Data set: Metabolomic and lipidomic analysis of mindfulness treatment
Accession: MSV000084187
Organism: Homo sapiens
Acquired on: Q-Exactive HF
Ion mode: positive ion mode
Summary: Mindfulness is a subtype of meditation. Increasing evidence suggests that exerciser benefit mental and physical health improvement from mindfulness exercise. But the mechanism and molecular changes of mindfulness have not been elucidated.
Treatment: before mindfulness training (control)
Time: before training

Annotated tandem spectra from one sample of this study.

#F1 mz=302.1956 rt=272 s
62.0607	3
81.0704	7	C6H9+
84.0812	6	C5H10N+
102.0917	100	C5H12NO+
123.1170	34	C9H15+
302.1956	80	C15H28NO5+ precursor
Call: C15H28NO5+; most likely C15H27NO5 as [M+H]+. No structure assigned. Confidence 0.98.
Chance of each structure for C15H27NO5 [M+H]+: CC1(C)CC(OC(=O)CCC(=O)O)CC(C)(C)N1CCO: 0.60; CC1(C)CC(O)CC(C)(C)N1CCOC(=O)CCC(=O)O: 0.05; CCON1C(C)(C)CC(OC(=O)CCC(=O)O)CC1(C)C: 0.04; CC(O)N1C(C)(C)CC(OC(=O)CCC(=O)O)CC1(C)C: 0.03; none of these: 0.28

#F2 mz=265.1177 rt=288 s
83.0607	5	C4H7N2+
84.0450	29	C4H6NO+
91.0548	18	C7H7+ benzyl/tropylium
129.0657	13	C5H9N2O2+
130.0500	100	C5H8NO3+ (*C(CCC(=N)O)C(=O)O)
136.0755	15	C8H10NO+ (*N=C(O)Cc1ccccc1)
147.0766	12	C5H11N2O3+
207.1310	5
Call: Level 2: Phenylacetylglutamine | C13H16N2O4 | [M+H]+ | N=C(O)CCC(N=C(O)Cc1ccccc1)C(=O)O Isomers are not excluded. Compound class: Carboxylic acids and derivatives.

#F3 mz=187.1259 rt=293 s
83.0861	26	C6H11+
88.0221	100	C3H6NS+ loss of C6H13N
109.0763	6	C6H9N2+ loss of C3H10S
187.1264	41	C9H19N2S+ precursor
Call: C9H19N2S+; most likely C9H18N2S as [M+H]+. No structure assigned. Confidence 0.95.
Chance of each structure for C9H18N2S [M+H]+: 3-cyclohexyl-1,1-dimethylthiourea, CN(C)C(=S)NC1CCCCC1: 0.23; N,4-diethyl-4-methyl-1,3-thiazinan-2-imine, CCN=C1NC(C)(CC)CCS1: 0.04; none of these: 0.73

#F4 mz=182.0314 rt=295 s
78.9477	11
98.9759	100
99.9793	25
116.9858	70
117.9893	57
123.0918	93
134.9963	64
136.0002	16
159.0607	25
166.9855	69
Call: Not annotated.

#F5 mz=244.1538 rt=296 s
83.0497	11	C5H7O+
85.0290	100	C4H5O2+
101.0603	5	C5H9O2+
185.0810	32	C9H13O4+ loss of C3H9N
244.1542	25	C12H22NO4+ precursor
Call: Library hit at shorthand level: CAR 5:1 | C12H22NO4 | [M]+. (acylcarnitine)

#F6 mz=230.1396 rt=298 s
60.0658	1
62.0606	1
82.0653	3	C5H8N+
124.0870	13	C6H10N3+
148.0869	2	C8H10N3+ loss of C4H6N2
149.0822	2	C7H9N4+ loss of C5H7N
189.1133	3	C10H13N4+ loss of C2H3N
230.1400	100	C12H16N5+ precursor
Call: The ion is C12H16N5+. Class: Diazines. Confidence 0.94.

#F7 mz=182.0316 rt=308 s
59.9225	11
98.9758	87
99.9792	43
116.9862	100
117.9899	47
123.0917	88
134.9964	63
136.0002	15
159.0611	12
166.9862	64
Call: No annotation.

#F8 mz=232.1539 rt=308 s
60.0815	8	C3H10N+
85.0290	100	C4H5O2+
144.1026	3
173.0808	16	C8H13O4+ loss of C3H9N
232.1541	35	C11H22NO4+ precursor
Call: The ion is C11H22NO4+. Class: Fatty Acyls. Confidence 1.00.

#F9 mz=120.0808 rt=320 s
91.0547	5	C7H7+ loss of CH3N
93.0703	12	C7H9+ loss of HCN
95.0497	2
103.0546	56	C8H7+ loss of NH3
120.0810	100	C8H10N+ precursor
Call: The ion is C8H10N+. Confidence 1.00.

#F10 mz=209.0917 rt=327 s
74.0242	17	C2H4NO2+
94.0656	100	C6H8N+ (*c1ccccc1N)
99.0081	11	C4H3O3+
118.0653	19	C8H8N+ loss of C2H5NO3
120.0446	29	C7H6NO+ (*C(=O)c1ccccc1N)
136.0757	38	C8H10NO+ (*CC(=O)c1ccccc1N)
146.0596	53	C9H8NO+ loss of CH5NO2
150.0549	23	C8H8NO2+ loss of C2H5NO
174.0548	36	C10H8NO2+ loss of H2O + NH3
192.0653	47	C10H10NO3+ loss of NH3
Call: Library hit: Kynurenine; C10H12N2O3; [M+H]+; OC(=O)C(N)CC(=O)c1ccccc1N. Stereochemistry is not determined.

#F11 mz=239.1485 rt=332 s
80.9482	34
89.0603	100	C4H9O2+
133.0863	30	C6H13O3+
Call: [M+H]+ of C10H22O6: pentaethylene glycol, OCCOCCOCCOCCOCCO, or an isomer much like it. Class: Organooxygen compounds. Confidence 0.90.
Chance of each structure for C10H22O6 [M+H]+: pentaethylene glycol, OCCOCCOCCOCCOCCO: 0.45; none of these: 0.55

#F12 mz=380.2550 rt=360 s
79.0549	4	C6H7+
82.0657	15	C5H8N+
93.0701	6	C7H9+
96.0808	4	C6H10N+
140.0685	12
264.2684	100
Call: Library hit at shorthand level: SPBP 18:1;O2 | C18H38NO5P | [M+H]+. Only the carbons, unsaturation and extra oxygens of the chain are known. (sphingoid base phosphate)

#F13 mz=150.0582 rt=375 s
56.0502	94	C3H6N+ loss of C2H6O2S
61.0114	48	C2H5S+ loss of C3H7NO2
74.0243	5	C2H4NO2+ loss of C3H8S
74.0607	8	C3H8NO+ loss of C2H4OS
87.0269	16	C4H7S+ loss of CH5NO2
102.0554	27	C4H8NO2+ loss of CH4S
104.0532	100	C4H10NS+ loss of CH2O2
132.1019	7
133.0318	71	C5H9O2S+ loss of NH3
150.0575	10	C5H12NO2S+ precursor
Call: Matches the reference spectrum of Methionine. Formula C5H11NO2S, ion [M+H]+, structure CSCCC(N)C(=O)O. Regioisomers cannot be ruled out by MS2.

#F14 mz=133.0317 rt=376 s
58.9957	8	C2H3S+ loss of C3H6O2
61.0114	55	C2H5S+ loss of C3H4O2
77.0061	5	C2H5OS+ loss of C3H4O
85.0110	9	C4H5S+ loss of CH4O2
85.0288	12	C4H5O2+ loss of CH4S
87.0269	100	C4H7S+ loss of CH2O2
133.0320	28	C5H9O2S+ precursor
Call: The ion is C5H9O2S+. Class: Lactones. Confidence 1.00.

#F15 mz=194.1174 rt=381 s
58.0660	17	C3H8N+
135.0442	65	C8H7O2+ loss of C3H9N
149.0588	3
151.0410	2
151.9070	3
167.1022	2
171.1600	2
194.1172	100	C11H16NO2+ precursor
Call: C11H16NO2+; most likely C11H15NO2 as [M+H]+. No structure assigned. Confidence 0.94.
Chance of each structure for C11H15NO2 [M+H]+: 1,3-Benzodioxolylbutanamine, CCC(N)Cc1ccc2c(c1)OCO2: 0.11; 3-[[ethyl(methyl)amino]methyl]benzoic acid, CCN(C)Cc1cccc(C(=O)O)c1: 0.04; CNC(C)Cc1cccc(C(=O)O)c1 (in silico): 0.04; none of these: 0.81

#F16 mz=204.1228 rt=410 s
60.0815	14	C3H10N+
85.0289	100	C4H5O2+
144.1019	4
145.0495	12	C6H9O4+ loss of C3H9N
204.1229	34	C9H18NO4+ precursor
Call: The ion is C9H18NO4+. Class: Carboxylic acids and derivatives. Confidence 1.00.

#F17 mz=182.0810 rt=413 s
91.0547	9	C7H7+ loss of C2H5NO3
95.0497	4	C6H7O+ loss of C3H5NO2
119.0493	27	C8H7O+ loss of CH5NO2
123.0442	36	C7H7O2+ loss of C2H5NO
136.0757	100	C8H10NO+ loss of CH2O2
147.0440	17	C9H7O2+ loss of H2O + NH3
165.0546	36	C9H9O3+ loss of NH3
182.0790	17
Call: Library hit: Tyrosine; C9H11NO3; [M+H]+; NC(Cc1ccc(O)cc1)C(=O)O. A positional isomer or stereoisomer could give the same spectrum. Compound class: Organic acids and derivatives / Carboxylic acids and derivatives.

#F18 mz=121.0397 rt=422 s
66.0345	12	C4H4N+ loss of C2HNO
93.0452	90	C5H5N2+ loss of CO
121.0399	100	C6H5N2O+ precursor
Call: The ion is C6H5N2O+. Confidence 1.00.
Chance of each structure for C6H4N2O [M+H]+: 2-formylpyrrole-1-carbonitrile, N#Cn1cccc1C=O: 0.04; pyrrolo[1,2-a]imidazol-5-one, O=C1C=Cc2nccn21: 0.04; 5-formyl-1H-pyrrole-2-carbonitrile, N#Cc1ccc(C=O)[nH]1: 0.04; none of these: 0.88

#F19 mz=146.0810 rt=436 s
72.0814	4
82.0657	25	C5H8N+ loss of CH2O2 + H2O
100.0761	100	C5H10NO+ loss of CH2O2
146.0811	33	C6H12NO3+ precursor
Call: C6H12NO3+; most likely C6H11NO3 as [M+H]+. No structure assigned. Class: Carboxylic acids and derivatives. Confidence 0.99.
Chance of each structure for C6H11NO3 [M+H]+: CN1CC(O)CC1C(=O)O: 0.30; O=C(O)C1CCC(O)CN1: 0.09; none of these: 0.61

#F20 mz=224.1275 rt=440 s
58.0658	12	C3H8N+
60.0815	7	C3H10N+
79.0546	13	C6H7+
91.0546	3	C7H7+
93.0703	43	C7H9+
96.0146	2
119.0492	4	C8H7O+
121.0651	27	C8H9O+
165.0546	45	C9H9O3+ loss of C3H9N
224.1281	100	C12H18NO3+ precursor
Call: The ion is C12H18NO3+. Confidence 1.00.
Chance of each structure for C12H18NO3 [M]+: tyrosine betaine, C[N+](C)(C)C(Cc1ccc(O)cc1)C(=O)O: 0.10; C[N+](C)(C)CC(OC(=O)O)c1ccccc1 (in silico): 0.05; none of these: 0.85

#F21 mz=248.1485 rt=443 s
60.0815	12	C3H10N+
85.0290	100	C4H5O2+
87.0444	4
103.0392	19	C4H7O3+
144.1020	5	C7H14NO2+
145.0496	4
189.0757	14	C8H13O5+ loss of C3H9N
248.1490	75	C11H22NO5+ precursor
Call: [M+H]+ of CAR 4:0;O, C11H21NO5; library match, given at the level the spectrum supports. The places of the oxygens and of any double bond are not determined.

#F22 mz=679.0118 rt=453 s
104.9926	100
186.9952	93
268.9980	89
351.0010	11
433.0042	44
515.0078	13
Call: Not annotated.

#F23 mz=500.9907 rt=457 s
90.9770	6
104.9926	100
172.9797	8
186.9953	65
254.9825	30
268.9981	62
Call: No confident match or formula.

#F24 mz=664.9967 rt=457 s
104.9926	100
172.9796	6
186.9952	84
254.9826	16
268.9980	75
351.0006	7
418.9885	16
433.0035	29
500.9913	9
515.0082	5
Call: Unassigned.

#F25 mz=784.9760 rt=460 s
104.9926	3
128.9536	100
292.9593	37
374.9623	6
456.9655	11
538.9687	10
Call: No annotation.

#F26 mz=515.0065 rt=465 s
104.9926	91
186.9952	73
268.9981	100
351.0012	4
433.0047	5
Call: Unassigned.

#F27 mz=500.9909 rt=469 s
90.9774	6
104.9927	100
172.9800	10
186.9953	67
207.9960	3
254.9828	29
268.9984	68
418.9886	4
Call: Not annotated.

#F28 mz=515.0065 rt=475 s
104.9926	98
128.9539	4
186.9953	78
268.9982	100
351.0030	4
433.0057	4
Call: Unassigned.

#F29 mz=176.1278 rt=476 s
60.0815	22	C3H10N+
71.0496	4	C4H7O+
99.0444	5	C5H7O2+ loss of C3H11NO
102.0914	7	C5H12NO+ loss of C3H6O2
117.0548	40	C5H9O3+ loss of C3H9N
130.0857	2	C6H12NO2+ loss of C2H6O
176.1281	100	C8H18NO3+ precursor
Call: The ion is C8H18NO3+. Confidence 1.00.

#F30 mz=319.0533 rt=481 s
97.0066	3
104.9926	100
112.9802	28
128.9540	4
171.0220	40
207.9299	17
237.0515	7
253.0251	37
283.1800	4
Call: Unassigned.

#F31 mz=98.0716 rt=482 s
57.0454	26	C2H5N2+ loss of C2H3N
70.0658	4
81.0453	23	C4H5N2+ loss of NH3
98.0717	100	C4H8N3+ precursor
Call: The ion is C4H8N3+. Confidence 0.99.

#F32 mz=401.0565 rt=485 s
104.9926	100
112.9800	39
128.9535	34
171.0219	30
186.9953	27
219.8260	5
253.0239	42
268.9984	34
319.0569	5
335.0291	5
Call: No confident match or formula.

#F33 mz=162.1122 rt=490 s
53.0461	2
60.0814	22	C3H10N+
85.0288	10	C4H5O2+ loss of C3H11NO
97.0289	2
98.0596	2	C5H8NO+ loss of C2H8O2
102.0916	9	C5H12NO+ loss of C2H4O2
103.0393	29	C4H7O3+ loss of C3H9N
138.9926	25
144.0652	2
162.1125	100	C7H16NO3+ precursor
Call: The ion is C7H16NO3+. Confidence 1.00.

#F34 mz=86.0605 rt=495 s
52.9800	4
58.0660	19	C3H8N+ loss of CO
68.0502	65	C4H6N+ loss of H2O
69.0707	17
86.0606	100	C4H8NO+ precursor
Call: The ion is C4H8NO+. Confidence 0.92.
Chance of each structure for C4H7NO [M+H]+: 2-Pyrrolidinone, OC1=NCCC1: 0.14; 2-iminobutanal, CCC(=N)C=O: 0.12; 1-(aziridin-2-yl)ethanone, CC(=O)C1CN1: 0.04; none of these: 0.70

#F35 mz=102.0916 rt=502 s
51.0055	2
56.0502	54	C3H6N+ loss of C2H6O
58.0659	48	C3H8N+ loss of C2H4O
59.0737	29
60.0451	22	C2H6NO+ loss of C3H6
74.0607	3	C3H8NO+ loss of C2H4
84.0450	4
102.0917	100	C5H12NO+ precursor
Call: The ion is C5H12NO+. May be an in-source fragment. Confidence 1.00.

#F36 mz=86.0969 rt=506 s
58.0659	3	C3H8N+ loss of C2H4
68.0502	6
69.0704	10	C5H9+ loss of NH3
86.0970	100	C5H12N+ precursor
Call: The ion is C5H12N+. Confidence 0.91.
Chance of each structure for C5H11N [M+H]+: Piperidine, C1CCNCC1: 0.27; 3-methylbutan-1-imine, CC(C)CC=N: 0.06; none of these: 0.67

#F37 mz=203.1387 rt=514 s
100.0761	100	C5H10NO+
125.1073	5	C7H13N2+ loss of C2H6O3
126.0914	10	C7H12NO+ loss of C2H7NO2
185.1288	4	C9H17N2O2+ loss of H2O
186.1127	4
203.1391	24	C9H19N2O3+ precursor
Call: The ion is C9H19N2O3+. Class: Carboxylic acids and derivatives. Confidence 1.00.

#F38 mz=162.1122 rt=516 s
60.0815	22	C3H10N+
85.0290	8	C4H5O2+ loss of C3H11NO
102.0917	8	C5H12NO+ loss of C2H4O2
103.0393	29	C4H7O3+ loss of C3H9N
162.1123	100	C7H16NO3+ precursor
Call: The ion is C7H16NO3+. Confidence 1.00.
